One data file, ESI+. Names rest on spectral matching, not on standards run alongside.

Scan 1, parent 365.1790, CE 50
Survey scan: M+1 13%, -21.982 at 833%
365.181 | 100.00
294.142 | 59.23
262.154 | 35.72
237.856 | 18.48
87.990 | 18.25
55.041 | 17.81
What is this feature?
No confident match or formula. Retention time: 6.5 min.

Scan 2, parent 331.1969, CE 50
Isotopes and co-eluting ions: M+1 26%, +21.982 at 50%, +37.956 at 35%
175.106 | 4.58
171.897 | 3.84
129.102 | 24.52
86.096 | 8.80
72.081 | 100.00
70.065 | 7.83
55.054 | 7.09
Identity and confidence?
Likely formula C14H26N4O5 ([M+H]+, ion C14H27N4O5+). Retention time: 6.5 min.
Peaks:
  129.102 C6H13N2O+
  86.096 C5H12N+
  72.081 C4H10N+
  70.065 C4H8N+
  55.054 C4H7+

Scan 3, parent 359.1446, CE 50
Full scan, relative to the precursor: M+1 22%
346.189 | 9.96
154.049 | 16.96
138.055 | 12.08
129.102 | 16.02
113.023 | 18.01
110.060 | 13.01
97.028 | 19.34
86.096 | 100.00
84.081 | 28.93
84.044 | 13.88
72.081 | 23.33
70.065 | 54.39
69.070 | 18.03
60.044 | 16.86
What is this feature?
Tentative composition C15H23N2O8+. Retention time: 6.5 min.
Peaks:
  154.049 C7H8NO3+
  138.055 C7H8NO2+
  129.102 C6H13N2O+
  113.023 C5H5O3+
  110.060 C6H8NO+
  97.028 C5H5O2+
  86.096 C5H12N+
  84.081 C5H10N+
  84.044 C4H6NO+
  72.081 C4H10N+
  70.065 C4H8N+
  69.070 C5H9+
  60.044 C2H6NO+

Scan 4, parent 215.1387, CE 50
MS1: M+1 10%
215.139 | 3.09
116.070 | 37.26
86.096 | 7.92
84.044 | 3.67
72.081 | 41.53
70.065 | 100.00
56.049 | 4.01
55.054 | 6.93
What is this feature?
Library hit: H-Pro-Val-OH; C10H18N2O3; [M+H]+; N1CCCC1C(=O)NC(C(=O)O)C(C)C. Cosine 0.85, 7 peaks. Retention time: 6.5 min.
Peaks:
  215.139 precursor
  116.070 C5H10NO2+ from *NC(C(=O)O)C(C)C
  86.096 C5H12N+
  84.044 C4H6NO+
  72.081 C4H10N+ valine immonium
  70.065 C4H8N+ pyrrolinium (proline/pyrrolidine immonium)
  55.054 C4H7+

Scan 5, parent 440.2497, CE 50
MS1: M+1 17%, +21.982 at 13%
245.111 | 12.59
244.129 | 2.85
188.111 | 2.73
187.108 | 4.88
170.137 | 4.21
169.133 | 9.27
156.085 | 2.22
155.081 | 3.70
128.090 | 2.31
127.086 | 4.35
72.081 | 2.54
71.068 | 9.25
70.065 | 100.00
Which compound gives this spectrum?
Likely formula C20H33N5O6 ([M+H]+, ion C20H34N5O6+). Retention time: 6.5 min.
Candidates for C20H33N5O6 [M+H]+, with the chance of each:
  CC(NC(=O)C1CCCN1C(=O)CNC(=O)C(NC(=O)C1CCCN1)C(C)C)C(=O)O (in silico), p=17%
  CC(NC(=O)C1CCCN1C(=O)CNC(=O)C1CCCN1C(=O)C(N)C(C)C)C(=O)O (in silico), p=3%
  not listed, p=80%
Peaks:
  245.111 C8H15N5O4+•
  187.108 C8H15N2O3+
  169.133 C9H17N2O+
  127.086 C6H11N2O+
  70.065 C4H8N+

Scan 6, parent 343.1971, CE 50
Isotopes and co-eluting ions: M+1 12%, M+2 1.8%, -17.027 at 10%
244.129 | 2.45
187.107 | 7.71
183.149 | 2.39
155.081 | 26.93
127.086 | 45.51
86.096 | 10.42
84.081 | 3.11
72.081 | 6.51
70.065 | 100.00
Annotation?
Likely formula C15H26N4O5 ([M+H]+, ion C15H27N4O5+). Likely class: Polypeptides. Retention time: 6.5 min.
Peaks:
  187.107 C8H15N2O3+
  155.081 C7H11N2O2+
  127.086 C6H11N2O+
  86.096 C5H12N+
  72.081 C4H10N+
  70.065 C4H8N+

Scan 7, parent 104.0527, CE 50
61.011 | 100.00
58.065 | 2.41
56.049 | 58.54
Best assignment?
Composition C4H10NS+; not identified further. May be an in-source fragment. Retention time: 6.5 min.
Peaks:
  61.011 C2H5S+
  56.049 C3H6N+

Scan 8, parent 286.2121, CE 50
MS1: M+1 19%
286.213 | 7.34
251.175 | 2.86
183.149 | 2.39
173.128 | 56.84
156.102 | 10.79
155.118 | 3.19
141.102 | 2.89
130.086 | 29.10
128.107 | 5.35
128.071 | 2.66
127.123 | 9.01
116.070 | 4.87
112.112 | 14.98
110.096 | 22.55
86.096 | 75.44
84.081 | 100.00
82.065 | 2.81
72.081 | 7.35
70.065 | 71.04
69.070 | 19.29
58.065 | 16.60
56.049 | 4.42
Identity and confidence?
Tentative composition C14H28N3O3+. Retention time: 6.5 min.
Peaks:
  286.213 precursor
  173.128 C8H17N2O2+
  156.102 C8H14NO2+
  130.086 C6H12NO2+
  128.107 C7H14NO+
  127.123 C7H15N2+
  116.070 C5H10NO2+
  112.112 C7H14N+
  110.096 C7H12N+
  86.096 C5H12N+
  84.081 C5H10N+
  72.081 C4H10N+
  70.065 C4H8N+
  69.070 C5H9+
  58.065 C3H8N+
  56.049 C3H6N+

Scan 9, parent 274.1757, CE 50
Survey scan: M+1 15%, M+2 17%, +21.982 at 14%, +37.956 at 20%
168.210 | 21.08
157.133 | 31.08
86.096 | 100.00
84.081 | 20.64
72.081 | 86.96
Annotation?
Likely formula C12H23N3O4 ([M+H]+, ion C12H24N3O4+). Retention time: 6.5 min.
Candidates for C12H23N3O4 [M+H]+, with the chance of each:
  Leu-Ala-Ala, CC(C)CC(N)C(=O)NC(C)C(=O)NC(C)C(=O)O, p=9%
  Ala-Ile-Ala, CCC(C)C(NC(=O)C(C)N)C(=O)NC(C)C(=O)O, p=3%
  not listed, p=88%
Peaks:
  157.133 C8H17N2O+
  86.096 C5H12N+
  84.081 C5H10N+
  72.081 C4H10N+

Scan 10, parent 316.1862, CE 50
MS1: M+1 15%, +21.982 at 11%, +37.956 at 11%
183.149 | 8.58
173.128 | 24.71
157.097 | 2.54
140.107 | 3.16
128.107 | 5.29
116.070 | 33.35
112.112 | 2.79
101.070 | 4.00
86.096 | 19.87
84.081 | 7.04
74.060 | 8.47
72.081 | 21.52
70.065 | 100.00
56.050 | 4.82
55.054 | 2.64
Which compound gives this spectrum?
Likely formula C14H25N3O5 ([M+H]+, ion C14H26N3O5+). Likely class: Carboxylic acids and derivatives. Retention time: 6.5 min.
Candidates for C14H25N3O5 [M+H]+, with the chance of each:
  Thr-Val-Pro, CC(C)C(NC(=O)C(N)C(C)O)C(=O)N1CCCC1C(=O)O, p=20%
  not listed, p=80%
Peaks:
  183.149 C10H19N2O+
  173.128 C8H17N2O2+
  128.107 C7H14NO+
  116.070 C5H10NO2+
  101.070 C4H9N2O+
  86.096 C5H12N+
  84.081 C5H10N+
  74.060 C3H8NO+
  72.081 C4H10N+
  70.065 C4H8N+
  56.050 C3H6N+

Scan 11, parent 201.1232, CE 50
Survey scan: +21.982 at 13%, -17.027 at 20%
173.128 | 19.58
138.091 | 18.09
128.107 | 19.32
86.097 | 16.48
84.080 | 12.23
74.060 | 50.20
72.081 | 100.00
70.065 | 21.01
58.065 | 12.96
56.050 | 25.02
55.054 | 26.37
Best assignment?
Composition C9H17N2O3+; not identified further. Likely class: Carboxylic acids and derivatives. Retention time: 6.5 min.
Peaks:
  173.128 C8H17N2O2+
  138.091 C8H12NO+
  128.107 C7H14NO+
  86.097 C5H12N+
  84.080 C5H10N+
  74.060 C3H8NO+
  72.081 C4H10N+
  70.065 C4H8N+
  58.065 C3H8N+
  56.050 C3H6N+
  55.054 C4H7+

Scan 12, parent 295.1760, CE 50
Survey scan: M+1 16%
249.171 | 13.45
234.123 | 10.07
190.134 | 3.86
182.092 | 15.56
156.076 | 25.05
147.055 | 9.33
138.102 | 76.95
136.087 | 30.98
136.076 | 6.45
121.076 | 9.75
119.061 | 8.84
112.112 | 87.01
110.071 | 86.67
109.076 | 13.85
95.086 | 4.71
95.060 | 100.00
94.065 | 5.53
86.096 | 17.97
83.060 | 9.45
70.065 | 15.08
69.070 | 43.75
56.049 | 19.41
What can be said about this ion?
Likely formula C14H22N4O3 ([M+H]+, ion C14H23N4O3+). Likely class: Carboxylic acids and derivatives. Retention time: 6.5 min.
Peaks:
  249.171 C13H21N4O+
  234.123 C12H16N3O2+
  182.092 C8H12N3O2+
  156.076 C6H10N3O2+
  147.055 C8H7N2O+
  138.102 C7H12N3+
  136.087 C7H10N3+
  136.076 C8H10NO+
  121.076 C7H9N2+
  119.061 C7H7N2+
  112.112 C7H14N+
  110.071 C5H8N3+
  109.076 C6H9N2+
  95.086 C7H11+
  95.060 C5H7N2+
  94.065 C6H8N+
  86.096 C5H12N+
  83.060 C4H7N2+
  70.065 C4H8N+
  69.070 C5H9+
  56.049 C3H6N+

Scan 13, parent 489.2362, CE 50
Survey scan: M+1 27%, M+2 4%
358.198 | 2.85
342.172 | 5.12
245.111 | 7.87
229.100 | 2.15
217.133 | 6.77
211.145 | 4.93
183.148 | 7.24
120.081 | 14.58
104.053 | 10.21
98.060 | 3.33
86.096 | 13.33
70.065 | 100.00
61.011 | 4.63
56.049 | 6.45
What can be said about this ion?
Likely formula C21H36N4O7S ([M+H]+, ion C21H37N4O7S+). Likely class: Polypeptides. Retention time: 6.5 min.
Candidates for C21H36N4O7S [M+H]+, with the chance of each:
  CCC(C)C(NC(=O)C1CCCN1C(=O)C(N)CCSC)C(=O)NC(CCC(=O)O)C(=O)O (in silico), p=15%
  not listed, p=85%
Peaks:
  342.172 C17H28NO4S+
  245.111 C14H17N2S+
  217.133 C13H17N2O+
  211.145 C11H19N2O2+
  183.148 C10H19N2O+
  120.081 C8H10N+
  104.053 C4H10NS+
  86.096 C5H12N+
  70.065 C4H8N+
  61.011 C2H5S+
  56.049 C3H6N+

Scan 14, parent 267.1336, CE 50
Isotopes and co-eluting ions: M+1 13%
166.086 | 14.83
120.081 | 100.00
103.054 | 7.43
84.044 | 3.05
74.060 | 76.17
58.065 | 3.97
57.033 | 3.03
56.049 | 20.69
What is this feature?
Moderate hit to H-Thr-Phe-OH, C(=O)(NC(Cc1ccccc1)C(=O)O)C(N)C(C)O; C13H18N2O4 as [M+H]+. The formula is firmer than the structure. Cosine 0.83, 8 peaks. Retention time: 6.5 min.
Peaks:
  166.086 C9H12NO2+
  120.081 C8H10N+
  84.044 C4H6NO+
  74.060 C3H8NO+
  58.065 C3H8N+
  57.033 C3H5O+
  56.049 C3H6N+

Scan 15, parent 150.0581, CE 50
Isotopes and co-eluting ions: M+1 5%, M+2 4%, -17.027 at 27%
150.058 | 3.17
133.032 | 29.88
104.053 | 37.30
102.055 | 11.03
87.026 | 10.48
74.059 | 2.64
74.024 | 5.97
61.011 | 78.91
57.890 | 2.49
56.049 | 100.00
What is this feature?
[M+H]+ of Methionine (C5H11NO2S); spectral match. CSCCC(N)C(=O)O. (Organic acids and derivatives > Carboxylic acids and derivatives). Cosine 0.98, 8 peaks. Retention time: 6.5 min.
Peaks:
  150.058 precursor
  133.032 C5H9O2S+
  104.053 C4H10NS+
  102.055 C4H8NO2+
  87.026 C4H7S+
  74.059 C3H8NO+
  74.024 C2H4NO2+
  61.011 C2H5S+
  56.049 C3H6N+

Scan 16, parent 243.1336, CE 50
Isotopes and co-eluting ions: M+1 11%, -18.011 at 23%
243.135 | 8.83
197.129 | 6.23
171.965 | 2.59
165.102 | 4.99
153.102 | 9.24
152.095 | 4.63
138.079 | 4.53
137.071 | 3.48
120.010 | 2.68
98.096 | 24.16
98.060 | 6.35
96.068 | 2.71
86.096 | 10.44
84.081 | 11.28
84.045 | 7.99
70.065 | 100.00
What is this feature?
Likely formula C11H18N2O4 ([M+H]+, ion C11H19N2O4+). Retention time: 6.5 min.
Peaks:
  243.135 precursor
  197.129 C10H17N2O2+
  165.102 C9H13N2O+
  153.102 C8H13N2O+
  98.096 C6H12N+
  98.060 C5H8NO+
  86.096 C5H12N+
  84.081 C5H10N+
  84.045 C4H6NO+
  70.065 C4H8N+

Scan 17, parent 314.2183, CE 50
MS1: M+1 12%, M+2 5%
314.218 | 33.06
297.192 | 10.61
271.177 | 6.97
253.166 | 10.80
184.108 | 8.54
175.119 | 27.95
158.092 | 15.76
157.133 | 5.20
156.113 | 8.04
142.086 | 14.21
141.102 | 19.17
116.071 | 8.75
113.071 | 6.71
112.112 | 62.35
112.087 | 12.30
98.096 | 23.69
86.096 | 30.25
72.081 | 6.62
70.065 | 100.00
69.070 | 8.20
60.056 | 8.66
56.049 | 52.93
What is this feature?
Likely formula C14H27N5O3 ([M+H]+, ion C14H28N5O3+). Likely class: Carboxylic acids and derivatives. Retention time: 6.5 min.
Peaks:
  314.218 precursor
  297.192 C14H25N4O3+
  271.177 C12H23N4O3+
  253.166 C12H21N4O2+
  184.108 C8H14N3O2+
  175.119 C6H15N4O2+
  158.092 C6H12N3O2+
  157.133 C8H17N2O+
  156.113 C7H14N3O+
  142.086 C7H12NO2+
  141.102 C7H13N2O+
  116.071 C5H10NO2+
  113.071 C5H9N2O+
  112.112 C7H14N+
  112.087 C5H10N3+
  98.096 C6H12N+
  86.096 C5H12N+
  72.081 C4H10N+
  70.065 C4H8N+
  69.070 C5H9+
  56.049 C3H6N+

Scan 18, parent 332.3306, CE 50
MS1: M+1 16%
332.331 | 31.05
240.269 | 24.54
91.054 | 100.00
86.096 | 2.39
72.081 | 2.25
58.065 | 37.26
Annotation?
Composition C23H42N+; not identified further. Retention time: 6.5 min.
Peaks:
  332.331 precursor
  240.269 C16H34N+
  91.054 C7H7+
  58.065 C3H8N+

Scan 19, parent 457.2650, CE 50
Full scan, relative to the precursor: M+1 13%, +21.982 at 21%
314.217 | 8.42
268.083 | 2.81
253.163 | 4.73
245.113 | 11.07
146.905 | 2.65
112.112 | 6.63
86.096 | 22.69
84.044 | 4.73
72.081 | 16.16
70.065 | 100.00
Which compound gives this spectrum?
Likely formula C21H36N4O7 ([M+H]+, ion C21H37N4O7+). Retention time: 6.5 min.
Peaks:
  245.113 C10H17N2O5+
  112.112 C7H14N+
  86.096 C5H12N+
  84.044 C4H6NO+
  72.081 C4H10N+
  70.065 C4H8N+

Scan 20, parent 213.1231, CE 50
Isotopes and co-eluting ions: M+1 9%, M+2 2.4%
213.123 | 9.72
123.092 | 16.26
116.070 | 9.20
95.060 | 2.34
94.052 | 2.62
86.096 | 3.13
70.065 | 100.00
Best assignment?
Likely formula C10H16N2O3 ([M+H]+, ion C10H17N2O3+). Likely class: Carboxylic acids and derivatives. Retention time: 6.5 min.
Candidates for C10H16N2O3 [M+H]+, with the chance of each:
  Pro-Pro, O=C(O)C1CCCN1C(=O)C1CCCN1, p=55%
  not listed, p=45%
Peaks:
  213.123 precursor
  123.092 C7H11N2+
  116.070 C5H10NO2+
  70.065 C4H8N+

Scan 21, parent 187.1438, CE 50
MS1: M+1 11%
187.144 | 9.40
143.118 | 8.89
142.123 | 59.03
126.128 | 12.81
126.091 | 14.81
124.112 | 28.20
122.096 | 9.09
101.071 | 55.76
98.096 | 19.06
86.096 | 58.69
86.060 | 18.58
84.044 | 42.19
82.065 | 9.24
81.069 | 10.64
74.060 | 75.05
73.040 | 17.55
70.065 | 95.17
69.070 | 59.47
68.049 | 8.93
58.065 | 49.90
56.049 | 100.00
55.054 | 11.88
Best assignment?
Composition C9H19N2O2+; not identified further. May be an in-source fragment. Retention time: 6.5 min.
Peaks:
  187.144 precursor
  143.118 C7H15N2O+
  142.123 C8H16NO+
  126.128 C8H16N+
  126.091 C7H12NO+
  124.112 C8H14N+
  122.096 C8H12N+
  101.071 C4H9N2O+
  98.096 C6H12N+
  86.096 C5H12N+
  86.060 C4H8NO+
  84.044 C4H6NO+
  82.065 C5H8N+
  81.069 C6H9+
  74.060 C3H8NO+
  73.040 C2H5N2O+
  70.065 C4H8N+
  69.070 C5H9+
  68.049 C4H6N+
  58.065 C3H8N+
  56.049 C3H6N+
  55.054 C4H7+

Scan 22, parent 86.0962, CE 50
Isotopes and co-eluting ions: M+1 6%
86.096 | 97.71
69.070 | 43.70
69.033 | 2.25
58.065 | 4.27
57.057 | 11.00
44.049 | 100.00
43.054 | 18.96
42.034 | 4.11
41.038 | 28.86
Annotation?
Composition C5H12N+; not identified further. May be an in-source fragment. Retention time: 6.5 min.
Peaks:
  86.096 precursor
  69.070 C5H9+
  58.065 C3H8N+
  44.049 C2H6N+
  43.054 C3H7+
  42.034 C2H4N+
  41.038 C3H5+

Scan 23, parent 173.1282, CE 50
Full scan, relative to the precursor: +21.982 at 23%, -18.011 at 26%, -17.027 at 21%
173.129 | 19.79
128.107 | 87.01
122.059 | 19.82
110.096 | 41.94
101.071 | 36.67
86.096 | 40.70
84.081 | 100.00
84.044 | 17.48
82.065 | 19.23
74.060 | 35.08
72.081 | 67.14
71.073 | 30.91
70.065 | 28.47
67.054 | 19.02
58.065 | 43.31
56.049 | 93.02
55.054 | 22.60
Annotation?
Composition C8H17N2O2+; not identified further. May be an in-source fragment. Retention time: 6.5 min.
Peaks:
  173.129 precursor
  128.107 C7H14NO+
  110.096 C7H12N+
  101.071 C4H9N2O+
  86.096 C5H12N+
  84.081 C5H10N+
  84.044 C4H6NO+
  82.065 C5H8N+
  74.060 C3H8NO+
  72.081 C4H10N+
  70.065 C4H8N+
  67.054 C5H7+
  58.065 C3H8N+
  56.049 C3H6N+
  55.054 C4H7+

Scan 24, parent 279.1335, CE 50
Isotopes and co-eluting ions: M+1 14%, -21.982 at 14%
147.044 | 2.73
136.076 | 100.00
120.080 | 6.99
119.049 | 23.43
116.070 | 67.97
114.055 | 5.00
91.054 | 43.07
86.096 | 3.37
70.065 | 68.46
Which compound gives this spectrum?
Putatively tyrosyl-proline (C14H18N2O4, [M+H]+): NC(Cc1ccc(O)cc1)C(=O)N1CCCC1C(=O)O. Retention time: 6.5 min.
Peaks:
  147.044 C9H7O2+
  136.076 C8H10NO+ tyrosine immonium
  120.080 C8H10N+ phenylalanine immonium
  119.049 C8H7O+
  116.070 C5H10NO2+ from *N1CCCC1C(=O)O
  114.055 C5H8NO2+ from *N1CCCC1C(=O)O
  91.054 C7H7+ benzyl/tropylium
  86.096 C5H12N+
  70.065 C4H8N+ pyrrolinium (proline/pyrrolidine immonium)

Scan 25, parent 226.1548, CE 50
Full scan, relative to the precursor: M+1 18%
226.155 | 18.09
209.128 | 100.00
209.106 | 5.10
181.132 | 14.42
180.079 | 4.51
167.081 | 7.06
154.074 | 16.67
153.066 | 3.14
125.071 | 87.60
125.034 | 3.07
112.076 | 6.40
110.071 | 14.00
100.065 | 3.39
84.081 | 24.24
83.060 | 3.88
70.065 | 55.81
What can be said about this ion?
Likely formula C11H19N3O2 ([M+H]+, ion C11H20N3O2+). Retention time: 6.5 min.
Candidates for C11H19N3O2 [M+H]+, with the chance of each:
  NCCCCC1NC(=O)C2CCCN2C1=O, p=30%
  not listed, p=70%
Peaks:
  226.155 precursor
  209.128 C11H17N2O2+
  181.132 C10H17N2O+
  167.081 C8H11N2O2+
  154.074 C7H10N2O2+•
  125.071 C6H9N2O+
  112.076 C6H10NO+
  110.071 C5H8N3+
  84.081 C5H10N+
  70.065 C4H8N+

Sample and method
Species: Escherichia coli
MS platform: Thermo Orbitrap Exploris 240
Run details: dose: 4x MIC; material: culture supernatant; time: 0 h; strain: clinical isolate
Data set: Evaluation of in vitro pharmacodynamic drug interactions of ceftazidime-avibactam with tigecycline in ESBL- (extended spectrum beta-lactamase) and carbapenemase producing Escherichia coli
